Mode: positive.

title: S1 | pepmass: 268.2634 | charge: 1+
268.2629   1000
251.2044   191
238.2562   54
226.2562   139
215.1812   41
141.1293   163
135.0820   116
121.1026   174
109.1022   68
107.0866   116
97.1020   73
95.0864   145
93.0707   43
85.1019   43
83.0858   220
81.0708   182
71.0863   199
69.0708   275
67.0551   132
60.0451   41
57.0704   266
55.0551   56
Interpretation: The ion is C17H34NO+. tR 4.8 min.
Annotated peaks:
268.2629 precursor
109.1022 C8H13+
107.0866 C8H11+
97.1020 C7H13+
95.0864 C7H11+
93.0707 C7H9+
85.1019 C6H13+
83.0858 C6H11+
81.0708 C6H9+
71.0863 C5H11+
69.0708 C5H9+
67.0551 C5H7+
60.0451 C2H6NO+
57.0704 C4H9+
55.0551 C4H7+

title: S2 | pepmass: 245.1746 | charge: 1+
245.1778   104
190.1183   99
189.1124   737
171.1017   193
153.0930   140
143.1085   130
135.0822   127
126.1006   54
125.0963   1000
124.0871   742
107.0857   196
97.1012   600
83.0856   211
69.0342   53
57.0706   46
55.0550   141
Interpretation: Likely formula C13H24O4 ([M+H]+, ion C13H25O4+). Class: Fatty Acyls. tR 4.9 min.
Chance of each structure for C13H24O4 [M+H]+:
9-butoxy-9-oxononanoic acid, CCCCOC(=O)CCCCCCCC(=O)O (in silico), p=0.16
other, p=0.84
Annotated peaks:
189.1124 C9H17O4+ (C4H8 lost)
171.1017 C9H15O3+ (C4H10O lost)
125.0963 C8H13O+
107.0857 C8H11+
97.1012 C7H13+
83.0856 C6H11+
69.0342 C4H5O+
57.0706 C4H9+
55.0550 C4H7+

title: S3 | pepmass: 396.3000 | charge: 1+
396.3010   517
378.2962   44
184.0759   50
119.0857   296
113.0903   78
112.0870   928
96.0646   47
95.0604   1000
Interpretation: The ion is C25H38N3O+. Class: Fatty Acyls. tR 4.9 min.
Annotated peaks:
396.3010 precursor
184.0759 C12H10NO+
119.0857 C9H11+
112.0870 C5H10N3+
95.0604 C5H7N2+

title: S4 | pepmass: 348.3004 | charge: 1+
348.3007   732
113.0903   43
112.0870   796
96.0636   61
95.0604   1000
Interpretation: Likely formula C21H37N3O ([M+H]+, ion C21H38N3O+). Class: Fatty Acyls. tR 4.9 min.
Annotated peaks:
348.3007 precursor
112.0870 C5H10N3+
95.0604 C5H7N2+

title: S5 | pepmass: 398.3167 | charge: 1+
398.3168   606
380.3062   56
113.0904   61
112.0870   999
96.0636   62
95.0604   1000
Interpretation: Likely formula C25H39N3O ([M+H]+, ion C25H40N3O+). Class: Fatty Acyls. tR 5.0 min.
Annotated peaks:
398.3168 precursor
380.3062 C25H38N3+ (H2O lost)
112.0870 C5H10N3+
95.0604 C5H7N2+

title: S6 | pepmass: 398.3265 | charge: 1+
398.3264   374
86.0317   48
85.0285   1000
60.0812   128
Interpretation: [M+H]+ of CAR 16:1, C23H43NO4 (rule-based lipid annotation). tR 5.1 min.
Annotated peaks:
398.3264 precursor
85.0285 C4H5O2+
60.0812 C3H10N+

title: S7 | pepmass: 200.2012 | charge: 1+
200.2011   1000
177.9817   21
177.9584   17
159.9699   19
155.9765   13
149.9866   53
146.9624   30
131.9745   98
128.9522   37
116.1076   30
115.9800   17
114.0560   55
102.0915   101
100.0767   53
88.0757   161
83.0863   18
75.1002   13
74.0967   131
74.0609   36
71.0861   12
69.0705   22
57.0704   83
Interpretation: Likely formula C12H25NO ([M+H]+, ion C12H26NO+). tR 5.2 min.
Annotated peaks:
200.2011 precursor
116.1076 C6H14NO+ (C6H12 lost)
102.0915 C5H12NO+ (C7H14 lost)
100.0767 C5H10NO+
88.0757 C4H10NO+
83.0863 C6H11+
74.0967 C4H12N+
74.0609 C3H8NO+
71.0861 C5H11+
69.0705 C5H9+
57.0704 C4H9+

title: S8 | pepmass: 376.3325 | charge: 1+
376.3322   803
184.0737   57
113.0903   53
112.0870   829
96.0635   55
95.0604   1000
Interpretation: Likely formula C23H41N3O ([M+H]+, ion C23H42N3O+). Class: Fatty Acyls. tR 5.2 min.
Annotated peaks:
376.3322 precursor
112.0870 C5H10N3+
95.0604 C5H7N2+

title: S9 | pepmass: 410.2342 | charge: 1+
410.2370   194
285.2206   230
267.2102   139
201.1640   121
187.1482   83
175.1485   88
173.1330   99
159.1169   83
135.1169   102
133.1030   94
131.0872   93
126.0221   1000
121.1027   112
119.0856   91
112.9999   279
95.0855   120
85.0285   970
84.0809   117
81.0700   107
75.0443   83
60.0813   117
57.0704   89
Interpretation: Level 3: C22H35NO4S | [M+H]+ | FA 20:5 amide of taurine or isomer. The chain is known only by its carbons and double bonds. Belongs to N-acyl amide. tR 5.2 min.
Annotated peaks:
410.2370 precursor
285.2206 C20H29O+
267.2102 C20H27+
201.1640 C15H21+
187.1482 C14H19+
175.1485 C13H19+
173.1330 C13H17+
159.1169 C12H15+
135.1169 C10H15+
126.0221 C2H8NO3S+
119.0856 C9H11+
95.0855 C7H11+
81.0700 C6H9+

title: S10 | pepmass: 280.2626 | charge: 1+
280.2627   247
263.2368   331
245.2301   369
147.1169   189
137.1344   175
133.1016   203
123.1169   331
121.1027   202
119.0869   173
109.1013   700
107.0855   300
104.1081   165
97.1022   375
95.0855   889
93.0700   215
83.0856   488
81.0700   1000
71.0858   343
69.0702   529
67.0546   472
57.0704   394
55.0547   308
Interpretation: The ion is C18H34NO+. Class: Fatty Acyls. tR 5.2 min.
Annotated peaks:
280.2627 precursor
263.2368 C18H31O+ (NH3 lost)
147.1169 C11H15+
133.1016 C10H13+
123.1169 C9H15+
109.1013 C8H13+
107.0855 C8H11+
97.1022 C7H13+
95.0855 C7H11+
93.0700 C7H9+
83.0856 C6H11+
81.0700 C6H9+
71.0858 C5H11+
69.0702 C5H9+
67.0546 C5H7+
57.0704 C4H9+
55.0547 C4H7+

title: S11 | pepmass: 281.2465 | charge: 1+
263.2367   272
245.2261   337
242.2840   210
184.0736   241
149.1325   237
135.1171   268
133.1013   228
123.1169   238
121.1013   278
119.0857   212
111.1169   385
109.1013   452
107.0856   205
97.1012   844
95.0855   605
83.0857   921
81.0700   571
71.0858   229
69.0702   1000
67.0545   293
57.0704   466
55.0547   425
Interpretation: Lipid FA 18:2 (C18H32O2, [M+H]+), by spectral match. Compound class: fatty acid. tR 5.3 min.
Annotated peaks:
263.2367 C18H31O+ (H2O lost)
245.2261 C18H29+ (2 H2O lost)
149.1325 C11H17+
135.1171 C10H15+
133.1013 C10H13+
123.1169 C9H15+
121.1013 C9H13+
119.0857 C9H11+
111.1169 C8H15+
109.1013 C8H13+
107.0856 C8H11+
97.1012 C7H13+
95.0855 C7H11+
83.0857 C6H11+
81.0700 C6H9+
71.0858 C5H11+
69.0702 C5H9+
67.0545 C5H7+
57.0704 C4H9+

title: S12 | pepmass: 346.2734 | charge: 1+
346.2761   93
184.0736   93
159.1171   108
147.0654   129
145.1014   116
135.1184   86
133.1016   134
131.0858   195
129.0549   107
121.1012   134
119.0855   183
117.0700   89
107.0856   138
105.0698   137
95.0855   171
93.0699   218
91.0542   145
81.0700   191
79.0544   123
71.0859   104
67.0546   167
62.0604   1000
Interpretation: Level 3: NAE 20:5 | C22H35NO2 | [M+H]+. tR 5.4 min.
Annotated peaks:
346.2761 precursor
159.1171 C12H15+
145.1014 C11H13+
133.1016 C10H13+
131.0858 C10H11+
121.1012 C9H13+
119.0855 C9H11+
117.0700 C9H9+
107.0856 C8H11+
105.0698 C8H9+
95.0855 C7H11+
93.0699 C7H9+
91.0542 C7H7+
81.0700 C6H9+
79.0544 C6H7+
71.0859 C5H11+
67.0546 C5H7+
62.0604 C2H8NO+

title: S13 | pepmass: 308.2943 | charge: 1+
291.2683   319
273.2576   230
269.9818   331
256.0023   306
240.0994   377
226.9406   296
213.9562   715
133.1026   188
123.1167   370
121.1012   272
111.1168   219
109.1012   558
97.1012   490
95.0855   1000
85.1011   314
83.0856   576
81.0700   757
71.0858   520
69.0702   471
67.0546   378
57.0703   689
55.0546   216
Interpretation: The ion is C20H38NO+. tR 5.4 min.
Annotated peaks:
291.2683 C20H35O+ (NH3 lost)
273.2576 C20H33+ (H2O + NH3 lost)
123.1167 C9H15+
121.1012 C9H13+
111.1168 C8H15+
109.1012 C8H13+
97.1012 C7H13+
95.0855 C7H11+
85.1011 C6H13+
83.0856 C6H11+
81.0700 C6H9+
71.0858 C5H11+
69.0702 C5H9+
67.0546 C5H7+
57.0703 C4H9+
55.0546 C4H7+

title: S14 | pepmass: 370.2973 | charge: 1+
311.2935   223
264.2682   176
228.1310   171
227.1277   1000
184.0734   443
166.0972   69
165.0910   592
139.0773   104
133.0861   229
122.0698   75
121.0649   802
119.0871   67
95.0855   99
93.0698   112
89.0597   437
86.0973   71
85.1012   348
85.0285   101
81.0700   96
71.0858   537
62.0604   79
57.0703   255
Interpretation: The ion is best explained as C21H40NO4+. tR 5.5 min.
Annotated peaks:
311.2935 C20H39O2+ (CHNO2 lost)
264.2682 C18H34N+
227.1277 C12H19O4+
184.0734 C9H12O4+•
165.0910 C10H13O2+
121.0649 C8H9O+
95.0855 C7H11+
93.0698 C7H9+
86.0973 C5H12N+
85.1012 C6H13+
85.0285 C4H5O2+
81.0700 C6H9+
71.0858 C5H11+
62.0604 C2H8NO+
57.0703 C4H9+

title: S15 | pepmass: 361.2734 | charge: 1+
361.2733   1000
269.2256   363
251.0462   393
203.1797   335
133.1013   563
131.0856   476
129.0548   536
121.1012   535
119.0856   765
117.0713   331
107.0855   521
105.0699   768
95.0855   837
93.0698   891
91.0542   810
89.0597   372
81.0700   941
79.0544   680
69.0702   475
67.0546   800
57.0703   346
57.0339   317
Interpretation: The ion is C23H37O3+. tR 5.6 min.
Annotated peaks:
361.2733 precursor
269.2256 C20H29+ (C3H8O3 lost)
203.1797 C15H23+
133.1013 C10H13+
131.0856 C10H11+
129.0548 C6H9O3+
121.1012 C9H13+
119.0856 C9H11+
107.0855 C8H11+
105.0699 C8H9+
95.0855 C7H11+
93.0698 C7H9+
91.0542 C7H7+
81.0700 C6H9+
79.0544 C6H7+
69.0702 C5H9+
67.0546 C5H7+
57.0703 C4H9+
57.0339 C3H5O+

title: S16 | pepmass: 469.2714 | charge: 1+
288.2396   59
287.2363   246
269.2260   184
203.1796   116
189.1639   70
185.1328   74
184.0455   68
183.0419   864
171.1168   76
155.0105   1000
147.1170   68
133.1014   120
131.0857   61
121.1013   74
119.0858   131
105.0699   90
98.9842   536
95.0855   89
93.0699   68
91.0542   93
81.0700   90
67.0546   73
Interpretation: The ion is C25H42O6P+. Another ion of the same compound would help confirm this. tR 5.6 min.
Annotated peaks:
287.2363 C20H31O+
269.2260 C20H29+
203.1796 C15H23+
189.1639 C14H21+
185.1328 C14H17+
183.0419 C5H12O5P+
171.1168 C13H15+
155.0105 C3H8O5P+
147.1170 C11H15+
133.1014 C10H13+
131.0857 C10H11+
121.1013 C9H13+
119.0858 C9H11+
105.0699 C8H9+
98.9842 H4O4P+
95.0855 C7H11+
93.0699 C7H9+
91.0542 C7H7+
81.0700 C6H9+
67.0546 C5H7+

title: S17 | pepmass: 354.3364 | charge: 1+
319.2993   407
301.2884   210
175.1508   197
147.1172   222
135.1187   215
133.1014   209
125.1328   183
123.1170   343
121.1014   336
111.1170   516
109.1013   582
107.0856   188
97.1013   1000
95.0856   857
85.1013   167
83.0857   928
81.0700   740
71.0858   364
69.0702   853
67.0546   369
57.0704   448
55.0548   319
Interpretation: The ion is C22H44NO2+. tR 5.8 min.
Annotated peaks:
319.2993 C22H39O+ (H2O + NH3 lost)
301.2884 C22H37+ (2 H2O + NH3 lost)
147.1172 C11H15+
133.1014 C10H13+
125.1328 C9H17+
123.1170 C9H15+
121.1014 C9H13+
111.1170 C8H15+
109.1013 C8H13+
107.0856 C8H11+
97.1013 C7H13+
95.0856 C7H11+
85.1013 C6H13+
83.0857 C6H11+
81.0700 C6H9+
71.0858 C5H11+
69.0702 C5H9+
67.0546 C5H7+
57.0704 C4H9+
55.0548 C4H7+

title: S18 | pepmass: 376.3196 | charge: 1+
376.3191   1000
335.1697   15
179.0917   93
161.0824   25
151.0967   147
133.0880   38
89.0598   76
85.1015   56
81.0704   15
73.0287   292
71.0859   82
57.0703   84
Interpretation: The ion is C22H43NNaO2+. Another ion of the same compound would help confirm this. tR 5.8 min.
Annotated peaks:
376.3191 precursor
85.1015 C6H13+
81.0704 C6H9+
73.0287 C3H5O2+
71.0859 C5H11+
57.0703 C4H9+

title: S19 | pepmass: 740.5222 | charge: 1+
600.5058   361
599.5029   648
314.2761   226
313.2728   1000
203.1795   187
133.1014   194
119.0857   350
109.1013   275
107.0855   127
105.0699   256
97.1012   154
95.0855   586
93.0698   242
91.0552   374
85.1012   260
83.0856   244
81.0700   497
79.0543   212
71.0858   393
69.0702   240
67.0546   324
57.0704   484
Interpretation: Level 3: PE 36:4 | C41H74NO8P | [M+H]+. tR 7.7 min.
Annotated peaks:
599.5029 C39H67O4+
313.2728 C19H37O3+
203.1795 C15H23+
133.1014 C10H13+
119.0857 C9H11+
109.1013 C8H13+
107.0855 C8H11+
105.0699 C8H9+
97.1012 C7H13+
95.0855 C7H11+
93.0698 C7H9+
91.0552 C7H7+
85.1012 C6H13+
83.0856 C6H11+
81.0700 C6H9+
79.0543 C6H7+
71.0858 C5H11+
69.0702 C5H9+
67.0546 C5H7+
57.0704 C4H9+

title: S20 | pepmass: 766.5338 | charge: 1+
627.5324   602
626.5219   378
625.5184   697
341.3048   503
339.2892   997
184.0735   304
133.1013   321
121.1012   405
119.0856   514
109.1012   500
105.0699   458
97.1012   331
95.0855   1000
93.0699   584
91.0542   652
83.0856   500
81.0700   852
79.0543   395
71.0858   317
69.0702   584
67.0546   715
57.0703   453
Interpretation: The ion is C43H77NO8P+. Class: Glycerophospholipids. tR 7.7 min.
Annotated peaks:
627.5324 C41H71O4+
625.5184 C41H69O4+
341.3048 C21H41O3+
339.2892 C21H39O3+
184.0735 C5H15NO4P+
133.1013 C10H13+
121.1012 C9H13+
119.0856 C9H11+
109.1012 C8H13+
105.0699 C8H9+
97.1012 C7H13+
95.0855 C7H11+
93.0699 C7H9+
91.0542 C7H7+
83.0856 C6H11+
81.0700 C6H9+
79.0543 C6H7+
71.0858 C5H11+
69.0702 C5H9+
67.0546 C5H7+
57.0703 C4H9+

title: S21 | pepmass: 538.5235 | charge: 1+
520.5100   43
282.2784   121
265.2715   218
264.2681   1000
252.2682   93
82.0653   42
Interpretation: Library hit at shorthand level: Cer 18:1;O2/16:0 | C34H67NO3 | [M+H]+. Double-bond positions are not determined. (ceramide). tR 7.7 min.
Annotated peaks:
520.5100 C34H66NO2+ (H2O lost)
282.2784 C18H36NO+
264.2681 C18H34N+
252.2682 C17H34N+
82.0653 C5H8N+

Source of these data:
Organism: Mus musculus
Acquired on: Q-Exactive
Preparation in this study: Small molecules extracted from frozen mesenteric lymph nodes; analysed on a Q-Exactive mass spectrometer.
Material: mesenteric lymph node
Latitude and longitude as deposited: 32.84 N, 117.26 W
Treatment: IHH exposure in chamber
Time: 4 weeks
Genotype: LDLR knockout
Medium: high-fat diet
Data set: Mouse Mesenteric Lymph Node Metabolites
